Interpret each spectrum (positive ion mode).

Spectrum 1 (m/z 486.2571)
# ++++, > 60 %
229.155 [C11H21N2O3+]
# ++, 5–25 %
84.045 [C4H6NO+], 102.055 [C4H8NO2+], 129.066 [C5H9N2O2+], 147.076 [C5H11N2O3+], 240.098 [C10H14N3O4+], 258.108 [C10H16N3O5+]
# +, ≤ 5 %
86.096, 129.103, 183.150 [C10H19N2O+], 223.071 [C10H11N2O4+], 226.119, 241.082 [C10H13N2O5+]
Interpretation: The ion is C21H36N5O8+. Confidence 0.97. Elutes at 83 s.

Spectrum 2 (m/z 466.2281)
# ++++, > 60 %
466.228 [C19H33N5NaO7+ precursor]
# ++, 5–25 %
241.116 [C9H18N2NaO4+], 338.169 [C14H25N3NaO5+], 421.207 [C18H30N4NaO6+ loss of CH3NO], 449.201 [C19H30N4NaO7+ loss of NH3]
# +, ≤ 5 %
78.878, 103.049 [C3H7N2O2+], 138.053 [C5H9NNaO2+], 142.995 [C3H4NaO5+], 266.112 [C10H17N3NaO4+], 320.159, 366.359, 391.197
Interpretation: C19H33N5NaO7+; most likely C19H33N5O7 as [M+Na]+. No structure assigned. Confidence 0.98. Elutes at 83 s.

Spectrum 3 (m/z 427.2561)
# ++++, > 60 %
183.149 [C10H19N2O+], 211.145 [C11H19N2O2+], 427.256 [C20H35N4O6+ precursor]
# +++, 25–60 %
86.097 [C5H12N+], 126.055 [C6H8NO2+], 217.119 [C9H17N2O4+], 314.170 [C14H24N3O5+]
# ++, 5–25 %
98.060 [C5H8NO+], 167.118 [C9H15N2O+], 195.113 [C10H15N2O2+], 215.139 [C10H19N2O3+], 308.197 [C16H26N3O3+], 330.202 [C15H28N3O5+ loss of C5H7NO]
# +, ≤ 5 %
102.055, 233.149 [C10H21N2O4+], 312.190, 326.210, 409.245 [C20H33N4O5+ loss of H2O]
Interpretation: The ion is C20H35N4O6+. Possibly formed in the source. Confidence 1.00. Elutes at 93 s.

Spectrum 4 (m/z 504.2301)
# ++++, > 60 %
133.061 [C4H9N2O3+], 244.093 [C9H14N3O5+]
# +++, 25–60 %
84.045 [C4H6NO+], 129.066 [C5H9N2O2+], 243.134 [C11H19N2O4+]
# ++, 5–25 %
86.096 [C5H12N+], 87.055 [C3H7N2O+], 132.102 [C6H14NO2+], 147.077 [C5H11N2O3+], 197.129 [C10H17N2O2+], 198.088 [C8H12N3O3+], 216.098 [C8H14N3O4+], 226.082 [C9H12N3O4+], 244.130 [C10H18N3O4+], 261.144 [C11H21N2O5+], 310.104 [C13H16N3O6+], 356.107, 373.135 [C14H21N4O8+]
Interpretation: C20H34N5O10+; most likely C20H33N5O10 as [M+H]+. No structure assigned. Confidence 1.00. Elutes at 87 s.

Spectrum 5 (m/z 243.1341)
# ++++, > 60 %
84.045 [C4H6NO+], 86.097 [C5H12N+], 132.102 [C6H14NO2+], 197.128 [C10H17N2O2+ loss of CH2O2]
# ++, 5–25 %
129.066 [C5H9N2O2+], 141.066 [C6H9N2O2+], 243.134 [C11H19N2O4+ precursor]
# +, ≤ 5 %
225.124
Interpretation: The ion is C11H19N2O4+. Confidence 1.00. Elutes at 115 s.

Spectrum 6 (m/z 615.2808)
# ++++, > 60 %
247.111
# +++, 25–60 %
615.280 [C26H43N6O9S+ precursor]
# ++, 5–25 %
84.081 [C5H10N+], 129.102 [C6H13N2O+], 150.059 [C5H12NO2S+], 181.097 [C9H13N2O2+], 195.112 [C10H15N2O2+], 209.092 [C10H13N2O3+], 222.124 [C11H16N3O2+], 240.134 [C11H18N3O3+], 351.166, 369.177 [C16H25N4O6+]
# +, ≤ 5 %
102.055, 104.053, 223.108, 286.141, 333.157, 574.789
Interpretation: C26H43N6O9S+; most likely C26H42N6O9S as [M+H]+. No structure assigned. Likely class: Polypeptides. Confidence 0.96. Elutes at 82 s.
Chance of each structure for C26H42N6O9S [M+H]+: 23% CSCCC(NC(=O)C1CCCN1C(=O)C(CCC(=O)O)NC(=O)C(CCCCN)NC(=O)C1CCC(=O)N1)C(=O)O (in silico); 77% something else

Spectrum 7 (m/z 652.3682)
# ++++, > 60 %
314.171 [C14H24N3O5+]
# +++, 25–60 %
208.108 [C10H14N3O2+], 217.119 [C9H17N2O4+]
# ++, 5–25 %
86.097 [C5H12N+], 180.113 [C9H14N3O+], 181.097 [C9H13N2O2+], 183.150 [C10H19N2O+], 195.113 [C10H15N2O2+], 207.100, 209.092 [C10H13N2O3+], 211.144 [C11H19N2O2+], 226.119 [C10H16N3O3+], 276.171 [C15H22N3O2+], 321.192, 322.177, 339.203, 634.355 [C30H48N7O8+ loss of H2O], 652.369 [C30H50N7O9+ precursor]
Interpretation: C30H50N7O9+; most likely C30H49N7O9 as [M+H]+. No structure assigned. Confidence 0.98. Elutes at 125 s.
Chance of each structure for C30H49N7O9 [M+H]+: 16% CC(C)CC(NC(=O)C1CCCN1C(=O)C(N)CCC(N)=O)C(=O)N1CCCC1C(=O)N1CCCC1C(=O)NC(C(=O)O)C(C)O (in silico); 84% something else

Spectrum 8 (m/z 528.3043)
# ++++, > 60 %
183.149 [C10H19N2O+], 217.119 [C9H17N2O4+], 312.191 [C15H26N3O4+]
# +++, 25–60 %
211.145 [C11H19N2O2+], 318.165 [C13H24N3O6+]
# ++, 5–25 %
86.097 [C5H12N+], 171.114 [C8H15N2O2+], 199.108 [C9H15N2O3+], 215.139 [C10H19N2O3+], 268.166 [C13H22N3O3+], 300.155 [C13H22N3O5+], 528.307 [C24H42N5O8+ precursor]
# +, ≤ 5 %
120.065 [C4H10NO3+], 153.103, 181.097, 217.140, 257.112, 510.294 [C24H40N5O7+ loss of H2O]
Interpretation: C24H42N5O8+; most likely C24H41N5O8 as [M+H]+. No structure assigned. Confidence 1.00. Elutes at 86 s.
Chance of each structure for C24H41N5O8 [M+H]+: 13% CC(C)CC(NC(=O)C1CCCN1)C(=O)NC(C(=O)N1CCCC1C(=O)NC(C(=O)O)C(C)O)C(C)O (in silico); 5% CCC(C)C(NC(=O)C1CCCN1)C(=O)NC(C(=O)N1CCCC1C(=O)NC(C(=O)O)C(C)O)C(C)O (in silico); 82% something else

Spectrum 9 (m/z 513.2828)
# ++++, > 60 %
110.071 [C5H8N3+], 166.061 [C7H8N3O2+], 251.150 [C12H19N4O2+], 263.139 [C14H19N2O3+]
# +++, 25–60 %
234.124 [C12H16N3O2+]
# ++, 5–25 %
86.097 [C5H12N+], 178.134 [C10H16N3+], 190.134 [C11H16N3+], 223.156 [C11H19N4O+], 235.120 [C11H15N4O2+], 364.178 [C20H22N5O2+], 513.286 [C26H37N6O5+ precursor]
# +, ≤ 5 %
83.061, 95.061, 138.066, 263.116, 400.198
Interpretation: C26H37N6O5+; most likely C26H36N6O5 as [M+H]+. No structure assigned. Likely class: Polypeptides. Confidence 1.00. Elutes at 126 s.
Chance of each structure for C26H36N6O5 [M+H]+: 34% Angiotensin I/II (5-8), CCC(C)C(N)C(=O)NC(Cc1cnc[nH]1)C(=O)N1CCCC1C(=O)NC(Cc1ccccc1)C(=O)O; 11% CC(C)CC(N)C(=O)NC(Cc1cnc[nH]1)C(=O)N1CCCC1C(=O)NC(Cc1ccccc1)C(=O)O (in silico); 55% something else

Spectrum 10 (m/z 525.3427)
# ++++, > 60 %
341.219 [C16H29N4O4+]
# +++, 25–60 %
244.166 [C11H22N3O3+]
# ++, 5–25 %
84.081 [C5H10N+], 86.097 [C5H12N+], 98.060 [C5H8NO+], 126.055 [C6H8NO2+], 129.102 [C6H13N2O+], 130.086 [C6H12NO2+], 147.113 [C6H15N2O2+], 157.134 [C8H17N2O+], 226.155 [C11H20N3O2+], 323.208 [C16H27N4O3+], 525.346 [C25H45N6O6+ precursor]
# +, ≤ 5 %
101.107, 195.113, 213.124
Interpretation: C25H45N6O6+; most likely C25H44N6O6 as [M+H]+. No structure assigned. Confidence 0.99. Elutes at 95 s.
Chance of each structure for C25H44N6O6 [M+H]+: 15% CCC(C)C(NC(=O)C(C)N)C(=O)N1CCCC1C(=O)N1CCCC1C(=O)NC(CCCCN)C(=O)O (in silico); 9% CC(C)CC(NC(=O)C(C)N)C(=O)N1CCCC1C(=O)N1CCCC1C(=O)NC(CCCCN)C(=O)O (in silico); 76% something else

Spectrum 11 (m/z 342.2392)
# ++++, > 60 %
229.155 [C11H21N2O3+]
# ++, 5–25 %
86.097 [C5H12N+], 183.149 [C10H19N2O+], 211.144 [C11H19N2O2+], 342.239 [C17H32N3O4+ precursor]
# +, ≤ 5 %
98.060 [C5H8NO+]
Interpretation: Neutral formula C17H31N3O4 ([M+H]+); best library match diprotin A, SMILES CCC(C)C(N)C(=O)N1CCCC1C(=O)NC(C(=O)O)C(C)CC. A positional isomer or stereoisomer could give the same spectrum. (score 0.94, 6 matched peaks). Elutes at 131 s.

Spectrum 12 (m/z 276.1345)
# ++++, > 60 %
120.081 [C8H10N+], 231.113 [C13H15N2O2+ loss of CH3NO], 259.108 [C14H15N2O3+ loss of NH3]
# ++, 5–25 %
84.045 [C4H6NO+], 186.091 [C12H12NO+ loss of C2H6N2O2]
# +, ≤ 5 %
276.133 [C14H18N3O3+ precursor]
Interpretation: The ion is C14H18N3O3+. Likely class: Carboxylic acids and derivatives. Confidence 1.00. Elutes at 84 s.

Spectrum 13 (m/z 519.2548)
# ++++, > 60 %
430.242 [C20H33N5NaO4+ loss of C2H3NO3], 519.254 [C22H36N6NaO7+ precursor]
# +++, 25–60 %
502.227 [C22H33N5NaO7+ loss of NH3]
# ++, 5–25 %
262.153 [C12H21N3NaO2+], 404.227 [C18H31N5NaO4+], 405.210
# +, ≤ 5 %
80.869, 155.081, 161.092 [C6H13N2O3+], 198.075, 262.177, 267.841, 301.343, 359.206
Interpretation: C22H36N6NaO7+; most likely C22H36N6O7 as [M+Na]+. No structure assigned. Confidence 0.98. Elutes at 102 s.
Chance of each structure for C22H36N6O7 [M+Na]+: 8% CCC(C)C(NC(=O)C1CCCN1C(=O)CN)C(=O)N1CCCC1C(=O)NC(CC(N)=O)C(=O)O; 3% CC(C)CC(NC(=O)C1CCCN1C(=O)CN)C(=O)N1CCCC1C(=O)NC(CC(N)=O)C(=O)O (in silico); 89% something else

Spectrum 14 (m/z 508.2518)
# ++++, > 60 %
110.071 [C5H8N3+]
# +++, 25–60 %
508.251 [C22H34N7O7+ precursor]
# ++, 5–25 %
86.097 [C5H12N+], 209.103 [C9H13N4O2+], 227.114 [C9H15N4O3+], 391.209 [C18H27N6O4+], 419.204 [C19H27N6O5+ loss of C3H7NO2]
# +, ≤ 5 %
83.061, 93.045, 156.077, 181.109, 437.214, 490.240
Interpretation: C22H34N7O7+; most likely C22H33N7O7 as [M+H]+. No structure assigned. Likely class: Polypeptides. Confidence 0.96. Elutes at 97 s.
Chance of each structure for C22H33N7O7 [M+H]+: 21% CCC(C)C(NC(=O)CNC(=O)C1CCC(=O)N1)C(=O)NC(Cc1cnc[nH]1)C(=O)NC(C)C(=O)O (in silico); 79% something else

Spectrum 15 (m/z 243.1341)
# ++++, > 60 %
84.045 [C4H6NO+], 86.097 [C5H12N+], 197.129 [C10H17N2O2+ loss of CH2O2]
# +++, 25–60 %
129.066 [C5H9N2O2+], 132.102 [C6H14NO2+]
# ++, 5–25 %
169.134 [C9H17N2O+ loss of C2H2O3], 243.134 [C11H19N2O4+ precursor]
# +, ≤ 5 %
141.066, 225.124
Interpretation: The ion is C11H19N2O4+. Confidence 1.00. Elutes at 107 s.

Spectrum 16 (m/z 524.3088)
# ++++, > 60 %
314.171 [C14H24N3O5+]
# +++, 25–60 %
217.119 [C9H17N2O4+]
# ++, 5–25 %
183.149 [C10H19N2O+], 195.113 [C10H15N2O2+], 211.144 [C11H19N2O2+], 524.310 [C25H42N5O7+ precursor]
# +, ≤ 5 %
86.097, 98.060, 126.055 [C6H8NO2+], 129.102, 199.108, 213.124, 244.165, 281.150, 296.161, 341.218
Interpretation: C25H42N5O7+; most likely C25H41N5O7 as [M+H]+. No structure assigned. Likely class: Polypeptides. Confidence 1.00. Elutes at 125 s.
Chance of each structure for C25H41N5O7 [M+H]+: 16% CCC(C)C(NC(=O)C1CCCN1)C(=O)N1CCCC1C(=O)N1CCCC1C(=O)NC(C(=O)O)C(C)O (in silico); 8% CC(C)CC(NC(=O)C1CCCN1)C(=O)N1CCCC1C(=O)N1CCCC1C(=O)NC(C(=O)O)C(C)O (in silico); 76% something else

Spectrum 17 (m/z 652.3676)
# ++++, > 60 %
314.171 [C14H24N3O5+]
# +++, 25–60 %
208.108 [C10H14N3O2+], 217.119 [C9H17N2O4+]
# ++, 5–25 %
86.097 [C5H12N+], 180.114 [C9H14N3O+], 181.097 [C9H13N2O2+], 183.149 [C10H19N2O+], 207.100, 209.092 [C10H13N2O3+], 226.119 [C10H16N3O3+], 276.170 [C15H22N3O2+], 296.161 [C14H22N3O4+], 321.192, 322.176 [C16H24N3O4+], 339.203, 427.256 [C20H35N4O6+], 634.357 [C30H48N7O8+ loss of H2O], 652.369 [C30H50N7O9+ precursor]
Interpretation: C30H50N7O9+; most likely C30H49N7O9 as [M+H]+. No structure assigned. Likely class: Polypeptides. Confidence 0.98. Elutes at 120 s.
Chance of each structure for C30H49N7O9 [M+H]+: 16% CC(C)CC(NC(=O)C1CCCN1C(=O)C(N)CCC(N)=O)C(=O)N1CCCC1C(=O)N1CCCC1C(=O)NC(C(=O)O)C(C)O (in silico); 84% something else

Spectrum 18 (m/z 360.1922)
# ++++, > 60 %
263.139 [C14H19N2O3+ loss of C5H7NO]
# +++, 25–60 %
217.134 [C13H17N2O+], 360.192 [C19H26N3O4+ precursor]
# ++, 5–25 %
98.060 [C5H8NO+], 116.071 [C5H10NO2+], 120.081 [C8H10N+], 126.055 [C6H8NO2+], 195.113 [C10H15N2O2+], 245.129 [C14H17N2O2+]
# +, ≤ 5 %
166.086, 167.118
Interpretation: The ion is C19H26N3O4+. Likely class: Polypeptides. Confidence 1.00. Elutes at 121 s.

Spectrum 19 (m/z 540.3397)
# ++++, > 60 %
183.149 [C10H19N2O+], 211.144 [C11H19N2O2+], 427.255 [C20H35N4O6+]
# +++, 25–60 %
86.097 [C5H12N+], 330.202 [C15H28N3O5+], 540.339 [C26H46N5O7+ precursor]
# ++, 5–25 %
98.060 [C5H8NO+], 126.055 [C6H8NO2+], 195.113 [C10H15N2O2+], 215.139 [C10H19N2O3+], 233.150 [C10H21N2O4+], 308.197 [C16H26N3O3+], 312.192 [C15H26N3O4+], 421.282 [C22H37N4O4+]
# +, ≤ 5 %
167.118, 229.155, 326.207, 393.286
Interpretation: C26H46N5O7+; most likely C26H45N5O7 as [M+H]+. No structure assigned. Likely class: Polypeptides. Confidence 1.00. Elutes at 131 s.
Chance of each structure for C26H45N5O7 [M+H]+: 46% CCC(C)C(N)C(=O)N1CCCC1C(=O)N1CCCC1C(=O)NC(CC(C)C)C(=O)NC(C(=O)O)C(C)O; 4% CCC(C)C(N)C(=O)N1CCCC1C(=O)N1CCCC1C(=O)NC(C(=O)NC(C(=O)O)C(C)O)C(C)CC (in silico); 3% CC(C)CC(N)C(=O)N1CCCC1C(=O)N1CCCC1C(=O)NC(CC(C)C)C(=O)NC(C(=O)O)C(C)O (in silico); 47% something else

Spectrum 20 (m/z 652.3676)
# ++++, > 60 %
314.171 [C14H24N3O5+]
# +++, 25–60 %
208.108 [C10H14N3O2+], 217.118 [C9H17N2O4+]
# ++, 5–25 %
86.097 [C5H12N+], 126.055 [C6H8NO2+], 180.113 [C9H14N3O+], 181.097 [C9H13N2O2+], 183.149 [C10H19N2O+], 207.100, 209.092 [C10H13N2O3+], 211.144 [C11H19N2O2+], 226.118 [C10H16N3O3+], 276.170 [C15H22N3O2+], 321.192, 322.176 [C16H24N3O4+], 339.203, 634.357 [C30H48N7O8+ loss of H2O], 652.367 [C30H50N7O9+ precursor]
Interpretation: C30H50N7O9+; most likely C30H49N7O9 as [M+H]+. No structure assigned. Confidence 0.98. Elutes at 114 s.
Chance of each structure for C30H49N7O9 [M+H]+: 16% CC(C)CC(NC(=O)C1CCCN1C(=O)C(N)CCC(N)=O)C(=O)N1CCCC1C(=O)N1CCCC1C(=O)NC(C(=O)O)C(C)O (in silico); 84% something else

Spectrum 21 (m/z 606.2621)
# ++++, > 60 %
217.082 [C8H13N2O5+], 245.077 [C9H13N2O6+]
# +++, 25–60 %
84.045 [C4H6NO+], 102.055 [C4H8NO2+], 130.050 [C5H8NO3+], 203.103 [C8H15N2O4+], 231.098 [C9H15N2O5+], 376.172 [C15H26N3O8+]
# ++, 5–25 %
86.097 [C5H12N+], 132.102 [C6H14NO2+], 140.070 [C7H10NO2+], 168.066 [C8H10NO3+], 182.045 [C8H8NO4+], 185.092 [C8H13N2O3+], 199.072 [C8H11N2O4+], 358.162 [C15H24N3O7+], 475.165, 606.263 [C24H40N5O13+ precursor]
Interpretation: C24H40N5O13+; most likely C24H39N5O13 as [M+H]+. No structure assigned. Confidence 0.93. Elutes at 92 s.

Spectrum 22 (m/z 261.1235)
# ++++, > 60 %
136.076 [C8H10NO+ tyrosine immonium], 261.123 [C14H17N2O3+ precursor]
# ++, 5–25 %
98.060 [C5H8NO+], 107.049 [C7H7O+ hydroxybenzyl], 147.044 [C9H7O2+], 154.074, 155.082 [C7H11N2O2+ (piece *C1N=C(O)C2CCCN2C1=O)], 233.129 [C13H17N2O2+ loss of CO]
# +, ≤ 5 %
91.054, 113.071 [C5H9N2O+], 119.049 [C8H7O+], 188.107 [C12H14NO+ loss of C2H3NO2]
Interpretation: cyclo(tyrosyl-prolyl), C14H16N2O3, [M+H]+, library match (level 2). SMILES O=C1C(Cc2ccc(O)cc2)N=C(O)C2CCCN12. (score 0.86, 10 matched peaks). Elutes at 96 s.

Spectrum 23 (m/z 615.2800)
# ++++, > 60 %
247.111
# +++, 25–60 %
615.281 [C26H43N6O9S+ precursor]
# ++, 5–25 %
84.081 [C5H10N+], 129.102 [C6H13N2O+], 150.058 [C5H12NO2S+], 181.097 [C9H13N2O2+], 195.113 [C10H15N2O2+], 209.092 [C10H13N2O3+], 222.124 [C11H16N3O2+], 240.135 [C11H18N3O3+], 286.139 [C12H20N3O5+], 351.164, 369.177 [C16H25N4O6+]
# +, ≤ 5 %
84.045, 104.053, 133.032 [C5H9O2S+], 205.098 [C11H13N2O2+], 358.144
Interpretation: C26H43N6O9S+; most likely C26H42N6O9S as [M+H]+. No structure assigned. Confidence 0.96. Elutes at 87 s.
Chance of each structure for C26H42N6O9S [M+H]+: 23% CSCCC(NC(=O)C1CCCN1C(=O)C(CCC(=O)O)NC(=O)C(CCCCN)NC(=O)C1CCC(=O)N1)C(=O)O (in silico); 77% something else

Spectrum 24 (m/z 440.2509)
# ++++, > 60 %
244.129 [C10H18N3O4+]
# +++, 25–60 %
147.076 [C5H11N2O3+]
# ++, 5–25 %
130.050 [C5H8NO3+], 169.134 [C9H17N2O+], 227.103 [C10H15N2O4+]
# +, ≤ 5 %
197.128, 440.250 [C20H34N5O6+ precursor]
Interpretation: C20H34N5O6+; most likely C20H33N5O6 as [M+H]+. No structure assigned. Confidence 1.00. Elutes at 133 s.
Chance of each structure for C20H33N5O6 [M+H]+: 24% CC(C)C(NC(=O)C1CCCN1)C(=O)N1CCCC1C(=O)NC(CCC(N)=O)C(=O)O (in silico); 76% something else

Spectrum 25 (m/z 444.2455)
# ++++, > 60 %
244.129 [C10H18N3O4+]
# +++, 25–60 %
147.076 [C5H11N2O3+]
# ++, 5–25 %
86.097 [C5H12N+], 130.050 [C5H8NO3+], 173.129 [C8H17N2O2+], 227.103 [C10H15N2O4+]
Interpretation: C19H34N5O7+; most likely C19H33N5O7 as [M+H]+. No structure assigned. Confidence 0.99. Elutes at 81 s.
Chance of each structure for C19H33N5O7 [M+H]+: 13% CCC(C)C(NC(=O)C(N)CO)C(=O)N1CCCC1C(=O)NC(CCC(N)=O)C(=O)O (in silico); 6% CC(C)CC(NC(=O)C(N)CO)C(=O)N1CCCC1C(=O)NC(CCC(N)=O)C(=O)O (in silico); 81% something else

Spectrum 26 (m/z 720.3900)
# ++++, > 60 %
720.391 [C32H55N7NaO10+ precursor]
# ++, 5–25 %
263.139 [C14H19N2O3+], 360.193, 361.195, 375.235, 476.288, 575.315, 614.362, 619.343, 658.391 [C31H53N7NaO7+ loss of CH2O3], 676.365
# +, ≤ 5 %
218.137, 264.142, 432.260, 444.256, 478.266, 522.292, 702.379 [C32H53N7NaO9+ loss of H2O]
Interpretation: C32H55N7NaO10+; most likely C32H55N7O10 as [M+Na]+. No structure assigned. Likely class: Polypeptides. This ion alone may not settle the call. Confidence 0.92. Elutes at 121 s.

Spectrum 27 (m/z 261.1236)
# ++++, > 60 %
136.076 [C8H10NO+ tyrosine immonium], 261.123 [C14H17N2O3+ precursor]
# +++, 25–60 %
107.049 [C7H7O+ hydroxybenzyl]
# ++, 5–25 %
98.060 [C5H8NO+], 147.044 [C9H7O2+], 154.074, 155.082 [C7H11N2O2+ (piece *C1N=C(O)C2CCCN2C1=O)], 233.129 [C13H17N2O2+ loss of CO]
# +, ≤ 5 %
91.054, 113.071 [C5H9N2O+], 119.049 [C8H7O+], 188.107 [C12H14NO+ loss of C2H3NO2]
Interpretation: cyclo(tyrosyl-prolyl), C14H16N2O3, [M+H]+, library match (level 2). SMILES c1cc(O)ccc1CC1N=C(O)C2CCCN2C1=O. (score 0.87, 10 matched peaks). Elutes at 90 s.

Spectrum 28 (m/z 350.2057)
# ++++, > 60 %
350.205 [C16H29N3NaO4+ precursor]
# +++, 25–60 %
138.053 [C5H9NNaO2+], 253.152 [C11H22N2NaO3+ loss of C5H7NO]
# +, ≤ 5 %
86.097, 140.068 [C5H11NNaO2+], 154.084 [C6H13NNaO2+], 164.069 [C7H11NNaO2+], 251.137
Interpretation: The ion is C16H29N3NaO4+. Possibly formed in the source. Confidence 0.99. Elutes at 98 s.

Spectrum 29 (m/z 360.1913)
# ++++, > 60 %
217.134 [C13H17N2O+]
# +++, 25–60 %
116.071 [C5H10NO2+], 229.155 [C11H21N2O3+], 245.129 [C14H17N2O2+]
# ++, 5–25 %
86.097 [C5H12N+], 104.053, 120.081 [C8H10N+], 201.105, 201.124 [C9H17N2O3+], 263.139 [C14H19N2O3+ loss of C5H7NO], 360.194 [C19H26N3O4+ precursor]
# +, ≤ 5 %
132.102, 181.097, 183.113, 213.123, 229.101, 229.122 [C15H17O2+], 247.129
Interpretation: The ion is C19H26N3O4+. Possibly formed in the source. Confidence 0.99. Elutes at 132 s.

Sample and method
Listed for the study as a whole: Pseudomonas, Bacillus
Instrument: Q Exactive
Sample metadata: time: 48 hours
Title: Pseud Bac timecourse
